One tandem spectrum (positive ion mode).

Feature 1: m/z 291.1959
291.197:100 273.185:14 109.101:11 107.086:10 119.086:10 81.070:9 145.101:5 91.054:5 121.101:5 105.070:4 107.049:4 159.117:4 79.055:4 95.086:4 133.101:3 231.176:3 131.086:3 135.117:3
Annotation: Composition C18H27O3+; not identified further. RT = 299 s.
Assigned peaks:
- 79.055 C6H7+
- 81.070 C6H9+
- 91.054 C7H7+
- 95.086 C7H11+
- 105.070 C8H9+
- 107.049 C7H7O+
- 107.086 C8H11+
- 109.101 C8H13+
- 119.086 C9H11+
- 121.101 C9H13+
- 131.086 C10H11+
- 133.101 C10H13+
- 135.117 C10H15+
- 145.101 C11H13+
- 159.117 C12H15+
- 231.176 C16H23O+ (loss of C2H4O2)
- 273.185 C18H25O2+ (loss of H2O)
- 291.197 precursor

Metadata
Organism: Cucumis melo
Instrument: Q Exactive
This injection: treatment: Bacillus FZB42; material: root
Project: bacterized plants
Keywords: Bacterized plants
Accession: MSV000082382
